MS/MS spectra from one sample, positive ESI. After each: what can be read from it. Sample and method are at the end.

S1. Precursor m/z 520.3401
(86.0961 916) (C5H12N+); (104.1067 7284) (C5H14NO+); (184.0731 9999) (C5H15NO4P+); (264.2686 406) (C18H34N+); (502.3288 1236) (C26H49NO6P+ (H2O lost)); (520.3389 7284) (C26H51NO7P+ (precursor))
Which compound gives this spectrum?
[M+H]+ of LPC 18:2, C26H50NO7P (rule-based lipid annotation). Observed at 572 s.

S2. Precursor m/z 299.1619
(57.0698 9999) (C4H9+); (59.0490 622) (C3H7O+); (83.0853 2842) (C6H11+); (98.9839 1667) (H4O4P+); (101.0959 3589) (C6H13O+ (C6H15O5P lost)); (124.9997 483); (127.1116 770); (143.0102 1413) (C2H8O5P+ (C10H20O lost)); (199.0728 7948) (C6H16O5P+ (C6H12O lost)); (299.1617 2413) (C12H28O6P+ (precursor))
Best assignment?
Tentative: Bis(2-butoxyethyl) hydrogen phosphate (C12H27O6P, [M+H]+), CCCCOCCOP(=O)(O)OCCOCCCC, or a close isomer. Observed at 611 s.

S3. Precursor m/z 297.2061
(71.0489 1631) (C4H7O+); (81.0696 3706) (C6H9+); (85.0281 2005) (C4H5O2+); (95.0853 2517) (C7H11+); (109.0646 2527) (C7H9O+ (C10H20O3 lost)); (109.1009 1661) (C8H13+ (C9H16O4 lost)); (123.0802 3747) (C8H11O+ (C9H18O3 lost)); (127.0751 9999) (C7H11O2+ (C10H18O2 lost)); (247.1690 2455) (C16H23O2+ (CH6O2 lost)); (265.1796 4221) (C16H25O3+ (CH4O lost))
What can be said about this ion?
Tentative composition C17H29O4+. (p = 0.82). Observed at 575 s.

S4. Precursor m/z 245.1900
(55.0540 3159) (C4H7+ (C13H18O lost)); (91.0539 1716) (C7H7+ (C10H18O lost)); (93.0695 1709) (C7H9+ (C10H16O lost)); (95.0852 1726) (C7H11+ (C10H14O lost)); (105.0695 2654) (C8H9+ (C9H16O lost)); (107.0852 2055) (C8H11+ (C9H14O lost)); (119.0852 2558) (C9H11+ (C8H14O lost)); (133.1008 2705) (C10H13+ (C7H12O lost)); (161.0958 4956) (C11H13O+ (C6H12 lost)); (245.1896 9999) (C17H25O+ (precursor))
What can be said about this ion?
Composition C17H25O+; not identified further. (p = 1.00). Observed at 619 s.

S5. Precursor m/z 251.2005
(67.0539 7309) (C5H7+ (C11H20O2 lost)); (81.0695 9564) (C6H9+ (C10H18O2 lost)); (93.0695 6303) (C7H9+ (C9H18O2 lost)); (95.0851 9291) (C7H11+ (C9H16O2 lost)); (97.0643 4697) (C6H9O+ (C10H18O lost)); (107.0851 5610) (C8H11+ (C8H16O2 lost)); (109.1008 5771) (C8H13+ (C8H14O2 lost)); (121.1007 4919) (C9H13+ (C7H14O2 lost)); (135.1164 3977) (C10H15+ (C6H12O2 lost)); (251.1998 9999) (C16H27O2+ (precursor))
Annotation?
Composition C16H27O2+; not identified further. Class: Fatty Acyls. (p = 1.00). Observed at 560 s.

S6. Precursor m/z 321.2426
(69.0696 1321) (C5H9+); (81.0696 1714) (C6H9+); (95.0853 1839) (C7H11+); (105.0697 1290) (C8H9+); (107.0852 1262) (C8H11+); (109.0646 3066) (C7H9O+); (165.1272 3396) (C11H17O+ (C9H16O2 lost)); (289.1795 2483); (289.2161 8935) (C19H29O2+ (CH4O lost)); (321.2422 9999) (C20H33O3+ (precursor))
What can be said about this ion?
Composition C20H33O3+; not identified further. (p = 1.00). Observed at 577 s.

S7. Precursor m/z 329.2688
(69.0696 6103) (C5H9+); (81.0695 8027) (C6H9+); (83.0852 6855) (C6H11+); (95.0852 7250) (C7H11+); (97.1008 5336) (C7H13+); (121.1008 9999) (C9H13+); (135.1165 8398) (C10H15+ (C9H22O4 lost)); (219.2104 9086) (C16H27+ (C3H10O4 lost)); (237.2209 7714) (C16H29O+ (C3H8O3 lost)); (311.2577 5429) (C19H35O3+ (H2O lost))
Annotation?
Composition C19H37O4+; not identified further. (p = 1.00). Observed at 551 s.

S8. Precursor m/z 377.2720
(69.0696 6191) (C5H9+); (81.0695 6943) (C6H9+); (83.0852 6528) (C6H11+); (95.0852 6674) (C7H11+); (97.1008 6415) (C7H13+); (109.1009 5297) (C8H13+); (245.2260 6552) (C18H29+ (C2H12O4S lost)); (263.2367 7133) (C18H31O+ (C2H10O3S lost)); (299.2577 4480) (C18H35O3+ (C2H6OS lost)); (377.2716 9999) (C20H41O4S+ (precursor))
Which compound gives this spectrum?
Formula only (level 4): C20H40O4S, [M+H]+. Observed at 595 s.

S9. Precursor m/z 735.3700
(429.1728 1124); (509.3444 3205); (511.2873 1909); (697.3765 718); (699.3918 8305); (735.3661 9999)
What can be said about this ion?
Not annotated. Observed at 562 s.

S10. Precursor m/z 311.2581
(67.0539 4126) (C5H7+); (69.0695 9999) (C5H9+); (81.0695 7182) (C6H9+); (83.0851 8124) (C6H11+); (84.0884 4104); (93.0695 3205) (C7H9+); (95.0851 8163) (C7H11+); (97.1008 3811) (C7H13+); (109.1008 4240) (C8H13+); (121.1008 2942) (C9H13+ (C10H22O3 lost))
Annotation?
Composition C19H35O3+; not identified further. (p = 0.99). Observed at 591 s.

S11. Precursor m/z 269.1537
(69.0696 1986) (C5H9+); (81.0697 1944) (C6H9+ (C12H12O2 lost)); (83.0853 1422) (C6H11+ (C12H10O2 lost)); (93.0696 1361) (C7H9+ (C11H12O2 lost)); (95.0852 2666) (C7H11+ (C11H10O2 lost)); (121.1008 1644) (C9H13+ (C9H8O2 lost)); (133.1010 5600) (C10H13+ (C8H8O2 lost)); (149.0595 1456) (C9H9O2+ (C9H12 lost)); (171.1167 1764) (C13H15+ (C5H6O2 lost)); (269.1534 9999) (C18H21O2+ (precursor))
Annotation?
Composition C18H21O2+; not identified further. (p = 0.99). Observed at 629 s.

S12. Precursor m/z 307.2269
(67.0540 3051) (C5H7+); (81.0695 4074) (C6H9+); (93.0696 3969) (C7H9+); (95.0852 4370) (C7H11+); (107.0488 3215) (C7H7O+); (107.0852 3161) (C8H11+); (151.1115 3132) (C10H15O+ (C9H16O2 lost)); (163.1114 4065) (C11H15O+ (C8H16O2 lost)); (275.2002 8769) (C18H27O2+ (CH4O lost)); (307.2264 9999) (C19H31O3+ (precursor))
What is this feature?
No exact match. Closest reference: FA 18:2;O3 ([M+H-2H2O]+ 293.2111), shifted by +14.0157 (+CH2). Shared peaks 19, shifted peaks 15. Ion formula C19H31O3+. Likely change: one more CH2 (methylated form or homolog). Treat the relationship as a lead only. Observed at 581 s.

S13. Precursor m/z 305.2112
(95.0854 580) (C7H11+); (105.0699 623) (C8H9+); (107.0855 655) (C8H11+ (C11H18O3 lost)); (119.0855 895) (C9H11+ (C10H18O3 lost)); (133.1012 1052) (C10H13+ (C9H16O3 lost)); (145.1012 917) (C11H13+ (C8H16O3 lost)); (161.0961 3449) (C11H13O+ (C8H16O2 lost)); (245.1899 1795) (C17H25O+ (C2H4O2 lost)); (255.1743 690) (C18H23O+ (CH6O2 lost)); (273.1848 9999) (C18H25O2+ (CH4O lost))
Identity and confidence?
Composition C19H29O3+; not identified further. (p = 1.00). Observed at 618 s.

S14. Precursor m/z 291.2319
(79.0539 5241) (C6H7+); (81.0695 7789) (C6H9+); (93.0696 9981) (C7H9+ (C12H22O2 lost)); (95.0852 5442) (C7H11+ (C12H20O2 lost)); (107.0852 7008) (C8H11+ (C11H20O2 lost)); (119.0852 4752) (C9H11+ (C10H20O2 lost)); (121.1009 6733) (C9H13+ (C10H18O2 lost)); (135.1166 6013) (C10H15+ (C9H16O2 lost)); (149.1322 4475) (C11H17+ (C8H14O2 lost)); (291.2318 9999) (C19H31O2+ (precursor))
Identity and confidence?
Composition C19H31O2+; not identified further. Class: Fatty Acyls. (p = 1.00). Observed at 621 s.

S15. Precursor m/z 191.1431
(93.0696 1230) (C7H9+ (C6H10O lost)); (105.9627 708); (121.1009 795) (C9H13+ (C4H6O lost)); (123.0802 1167) (C8H11O+ (C5H8 lost)); (131.0854 739) (C10H11+ (C3H8O lost)); (133.1010 743) (C10H13+ (C3H6O lost)); (135.0803 9999) (C9H11O+ (C4H8 lost)); (149.1323 1385) (C11H17+ (C2H2O lost)); (173.1323 763) (C13H17+ (H2O lost)); (191.1429 6708) (C13H19O+ (precursor))
Annotation?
Composition C13H19O+; not identified further. (p = 1.00). Observed at 577 s.
Ranked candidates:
4-(2,6,6-trimethylcyclohex-2-en-1-ylidene)but-3-en-2-one, CC(=O)C=C=C1C(C)=CCCC1(C)C as [M+H]+, p=0.13
hydroxy-beta-ionone, CC(=O)C=CC1=C(C)CC(O)CC1(C)C as [M+H-H2O]+, p=0.06
none of these, p=0.81

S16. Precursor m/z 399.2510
(83.0853 2583) (C6H11+); (98.9840 1078) (H4O4P+); (100.1118 1164); (101.0959 3003) (C6H13O+ (*CCOCCCC)); (116.1068 946); (143.0102 1372) (C2H8O5P+); (199.0728 9999) (C6H16O5P+); (252.2036 872); (299.1614 5912) (C12H28O6P+ (*OP(=O)(OCCOCCCC)OCCOCCCC)); (399.2505 2278) (C18H40O7P+ (precursor))
Annotation?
[M+H]+ of C18H39O7P: Tri(butoxyethyl)phosphate, CCCCOCCOP(=O)(OCCOCCCC)OCCOCCCC. Class: Organic phosphoric acids and derivatives. (p = 0.91). Observed at 617 s.
Ranked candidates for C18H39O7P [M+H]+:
Tri(butoxyethyl)phosphate, CCCCOCCOP(=O)(OCCOCCCC)OCCOCCCC, p=0.91
none of these, p=0.09

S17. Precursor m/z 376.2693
(83.0851 1061) (C6H11+); (97.1008 3476) (C7H13+); (107.0853 1367) (C8H11+); (125.0958 6049) (C8H13O+); (135.0802 1167) (C9H11O+); (153.0908 1706) (C9H13O2+); (157.1221 1149) (C9H17O2+); (189.1120 839) (C9H17O4+ (C10H21NO2 lost)); (203.1276 9999) (C10H19O4+ (C9H19NO2 lost)); (345.2274 1009) (C18H33O6+ (CH5N lost))
Best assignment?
Composition C19H38NO6+; not identified further. Class: Fatty Acyls. (p = 1.00). Observed at 622 s.

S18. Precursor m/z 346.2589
(81.0696 676) (C6H9+); (95.0853 1189) (C7H11+); (109.1009 1221) (C8H13+); (121.1010 956) (C9H13+); (135.1165 807) (C10H15+); (201.1636 1193) (C15H21+ (C3H15NO5 lost)); (219.1741 2247) (C15H23O+ (C3H13NO4 lost)); (251.2003 9999) (C16H27O2+ (C2H9NO3 lost)); (279.1952 1189) (C17H27O3+ (CH9NO2 lost)); (297.2057 1037) (C17H29O4+ (CH7NO lost))
Identity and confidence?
Ion C18H36NO5+, likely [M+NH4]+ of C18H32O5; structure open. (p = 0.94). Observed at 599 s.

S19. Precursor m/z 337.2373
(81.0697 520) (C6H9+); (119.0853 2225) (C9H11+); (133.1010 1130) (C10H13+); (161.0959 1622) (C11H13O+ (C9H20O3 lost)); (245.1897 1400) (C17H25O+ (C3H8O3 lost)); (273.1845 9999) (C18H25O2+ (C2H8O2 lost)); (287.1637 939); (305.1742 557); (305.2107 2060) (C19H29O3+ (CH4O lost)); (337.2346 5971) (C20H33O4+ (precursor))
What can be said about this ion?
Ion C20H33O4+, likely [M+H]+ of C20H32O4; structure open. (p = 0.96). Observed at 598 s.

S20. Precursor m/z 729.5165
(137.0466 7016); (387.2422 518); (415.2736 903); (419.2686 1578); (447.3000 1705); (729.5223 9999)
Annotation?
Unknown. Observed at 554 s.

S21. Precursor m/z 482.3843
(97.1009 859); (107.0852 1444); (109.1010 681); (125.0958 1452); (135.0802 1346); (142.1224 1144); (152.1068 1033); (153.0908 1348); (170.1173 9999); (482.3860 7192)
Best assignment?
Unknown. Observed at 592 s.

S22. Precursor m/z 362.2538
(83.0852 1024) (C6H11+); (97.1009 2981) (C7H13+); (107.0853 1211) (C8H11+); (125.0959 5410) (C8H13O+); (135.0803 888) (C9H11O+); (153.0909 1223) (C9H13O2+); (157.1222 909) (C9H17O2+); (189.1121 1803) (C9H17O4+ (C9H19NO2 lost)); (203.1277 9999) (C10H19O4+ (C8H17NO2 lost)); (345.2274 1147)
Identity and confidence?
Composition C18H36NO6+; not identified further. (p = 0.97). Observed at 567 s.

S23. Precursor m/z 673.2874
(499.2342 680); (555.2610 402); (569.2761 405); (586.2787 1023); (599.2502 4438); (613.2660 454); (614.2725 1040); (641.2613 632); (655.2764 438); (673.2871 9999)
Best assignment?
Unassigned. Observed at 567 s.

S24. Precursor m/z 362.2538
(83.0852 3298) (C6H11+); (97.1008 2010) (C7H13+); (111.0801 2737) (C7H11O+); (125.0958 4353) (C8H13O+); (139.0751 1709) (C8H11O2+); (143.1064 1622) (C8H15O2+); (157.0857 1438) (C8H13O3+); (189.1118 9608) (C9H17O4+ (C9H19NO2 lost)); (203.1275 9999) (C10H19O4+ (C8H17NO2 lost)); (331.2113 1390) (C17H31O6+ (CH5N lost))
Which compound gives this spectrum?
Composition C18H36NO6+; not identified further. (p = 0.99). Observed at 606 s.

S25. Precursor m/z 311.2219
(67.0540 3555) (C5H7+); (69.0696 7308) (C5H9+); (81.0695 5699) (C6H9+); (83.0852 6205) (C6H11+); (93.0695 3595) (C7H9+); (95.0852 6376) (C7H11+); (97.1008 3604) (C7H13+); (107.0852 3468) (C8H11+); (111.0801 9999) (C7H11O+); (121.1008 3931) (C9H13+ (C9H18O4 lost))
What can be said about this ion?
Composition C18H31O4+; not identified further. (p = 1.00). Observed at 562 s.

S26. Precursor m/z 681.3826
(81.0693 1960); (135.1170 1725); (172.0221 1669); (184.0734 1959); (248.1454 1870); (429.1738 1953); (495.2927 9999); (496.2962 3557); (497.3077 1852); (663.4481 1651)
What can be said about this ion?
Unassigned. Observed at 621 s.

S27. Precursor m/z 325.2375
(81.0697 1712) (C6H9+); (93.0697 1806) (C7H9+); (95.0853 5995) (C7H11+); (109.1011 2832) (C8H13+); (119.0854 1925) (C9H11+); (137.0960 3430) (C9H13O+ (C10H20O3 lost)); (151.1116 3713) (C10H15O+ (C9H18O3 lost)); (155.1065 7280) (C9H15O2+ (C10H18O2 lost)); (275.2003 4419) (C18H27O2+ (CH6O2 lost)); (293.2107 9999) (C18H29O3+ (CH4O lost))
What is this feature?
Composition C19H33O4+; not identified further. (p = 1.00). Observed at 614 s.

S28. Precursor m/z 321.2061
(81.0695 742) (C6H9+); (95.0853 684) (C7H11+); (107.0852 818) (C8H11+); (135.0802 709) (C9H11O+ (C10H18O3 lost)); (137.0959 904) (C9H13O+ (C10H16O3 lost)); (163.0751 2430) (C10H11O2+ (C9H18O2 lost)); (233.1533 1045) (C15H21O2+ (C4H8O2 lost)); (271.1691 1396) (C18H23O2+ (CH6O2 lost)); (289.1796 9999) (C18H25O3+ (CH4O lost)); (321.2043 5004) (C19H29O4+ (precursor))
What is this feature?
Ion C19H29O4+, likely [M+H]+ of C19H28O4; structure open. (p = 0.79). Observed at 566 s.
Ranked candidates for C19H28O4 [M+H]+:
CCC1=C(C=CC(=O)CCCCCCCC(=O)OC)CCC1=O, p=0.18
none of these, p=0.82

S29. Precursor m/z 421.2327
(109.1010 99) (C8H13+); (141.0884 130) (C6H14NaO2+); (146.9816 1963) (C2H5NaO4P+); (203.0442 340) (C6H13NaO4P+); (221.0546 773) (C6H15NaO5P+); (321.1433 2252) (C12H27NaO6P+ (C6H12O lost)); (421.2318 9999) (C18H39NaO7P+ (precursor))
What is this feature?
Ion C18H39NaO7P+, likely [M+Na]+ of C18H39O7P; structure open. Class: Organic phosphoric acids and derivatives. (p = 1.00). Observed at 611 s.
Ranked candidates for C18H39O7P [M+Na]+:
Tri(butoxyethyl)phosphate, CCCCOCCOP(=O)(OCCOCCCC)OCCOCCCC, p=0.17
none of these, p=0.83

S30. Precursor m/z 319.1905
(71.0853 3879) (C5H11+); (107.0854 4343) (C8H11+); (135.0802 6967) (C9H11O+ (C10H16O3 lost)); (161.0595 4033) (C10H9O2+ (C9H18O2 lost)); (161.0959 2854) (C11H13O+ (C8H14O3 lost)); (163.0751 6674) (C10H11O2+ (C9H16O2 lost)); (231.1376 9999) (C15H19O2+ (C4H8O2 lost)); (259.1688 1808) (C17H23O2+ (C2H4O2 lost)); (287.1637 8578) (C18H23O3+ (CH4O lost)); (319.1892 4204) (C19H27O4+ (precursor))
Which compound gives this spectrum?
Composition C19H27O4+; not identified further. (p = 1.00). Observed at 619 s.

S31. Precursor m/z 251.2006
(55.0540 5288) (C4H7+ (C12H20O2 lost)); (67.0539 8149) (C5H7+ (C11H20O2 lost)); (71.0851 5126) (C5H11+ (C11H16O2 lost)); (81.0695 9999) (C6H9+ (C10H18O2 lost)); (93.0695 5620) (C7H9+ (C9H18O2 lost)); (95.0851 9794) (C7H11+ (C9H16O2 lost)); (107.0851 4543) (C8H11+ (C8H16O2 lost)); (109.1008 7197) (C8H13+ (C8H14O2 lost)); (125.0957 4921) (C8H13O+ (C8H14O lost)); (251.2000 9486) (C16H27O2+ (precursor))
Annotation?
Composition C16H27O2+; not identified further. (p = 1.00). Observed at 587 s.

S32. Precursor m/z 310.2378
(69.0695 1167) (C5H9+); (81.0695 666) (C6H9+); (83.0851 972) (C6H11+); (97.1007 818) (C7H13+); (121.1007 1431) (C9H13+ (C9H19NO3 lost)); (138.1273 6035) (C9H16N+ (C9H16O3 lost)); (154.1221 672) (C9H16NO+ (C9H16O2 lost)); (172.1327 774) (C9H18NO2+ (C9H14O lost)); (268.2993 1054); (310.2371 9999) (C18H32NO3+ (precursor))
What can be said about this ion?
Composition C18H32NO3+; not identified further. (p = 0.99). Observed at 549 s.

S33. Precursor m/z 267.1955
(67.0540 2235) (C5H7+); (79.0539 2071) (C6H7+ (C10H20O3 lost)); (81.0696 9999) (C6H9+ (C10H18O3 lost)); (93.0696 2397) (C7H9+ (C9H18O3 lost)); (95.0852 3159) (C7H11+ (C9H16O3 lost)); (107.0852 4008) (C8H11+ (C8H16O3 lost)); (109.0645 9853) (C7H9O+ (C9H18O2 lost)); (119.0852 2866) (C9H11+ (C7H16O3 lost)); (121.1009 2054) (C9H13+ (C7H14O3 lost)); (235.1690 6186) (C15H23O2+ (CH4O lost))
Annotation?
Composition C16H27O3+; not identified further. (p = 0.99). Observed at 606 s.

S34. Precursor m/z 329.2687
(69.0696 5185) (C5H9+); (81.0696 6669) (C6H9+); (83.0852 5790) (C6H11+); (95.0852 4958) (C7H11+); (97.1008 4262) (C7H13+); (121.1009 9096) (C9H13+); (135.1166 7626) (C10H15+ (C9H22O4 lost)); (219.2104 9999) (C16H27+ (C3H10O4 lost)); (237.2209 7323) (C16H29O+ (C3H8O3 lost)); (311.2578 4831) (C19H35O3+ (H2O lost))
Which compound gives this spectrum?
Composition C19H37O4+; not identified further. (p = 1.00). Observed at 590 s.

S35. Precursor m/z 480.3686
(97.1010 1035) (C7H13+); (107.0854 1443) (C8H11+); (124.1119 691) (C8H14N+); (125.0959 1488) (C8H13O+); (135.0803 1142) (C9H11O+); (142.1225 1169) (C8H16NO+); (152.1068 793) (C9H14NO+); (153.0909 1247) (C9H13O2+); (170.1174 9999) (C9H16NO2+); (480.3680 7646) (C28H50NO5+ (precursor))
Which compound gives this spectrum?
Composition C28H50NO5+; not identified further. (p = 0.93). Observed at 602 s.

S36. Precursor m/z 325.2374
(67.0539 4087) (C5H7+); (69.0695 8900) (C5H9+); (81.0695 7548) (C6H9+); (83.0851 6782) (C6H11+); (95.0851 9999) (C7H11+); (97.1008 5844) (C7H13+); (109.1009 6552) (C8H13+); (123.1165 3423) (C9H15+); (133.1009 3488) (C10H13+ (C9H20O4 lost)); (217.1947 4082) (C16H25+ (C3H8O4 lost))
Annotation?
Composition C19H33O4+; not identified further. (p = 1.00). Observed at 567 s.

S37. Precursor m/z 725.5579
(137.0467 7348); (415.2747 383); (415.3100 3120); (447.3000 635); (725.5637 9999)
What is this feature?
No annotation. Observed at 588 s.

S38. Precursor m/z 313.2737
(69.0696 518) (C5H9+); (71.0852 2043) (C5H11+); (81.0695 861) (C6H9+); (83.0852 731) (C6H11+); (85.1008 1319) (C6H13+); (95.0852 1265) (C7H11+); (97.1008 384) (C7H13+); (109.1009 629) (C8H13+); (281.1381 402); (313.2734 9999) (C19H37O3+ (precursor))
What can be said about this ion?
Composition C19H37O3+; not identified further. (p = 1.00). Observed at 559 s.

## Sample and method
MS platform: Orbitrap Fusion Lumos
Run details: material: algal extract; method: positive mode, MS2, Orbitrap Fusion Lumos
Title: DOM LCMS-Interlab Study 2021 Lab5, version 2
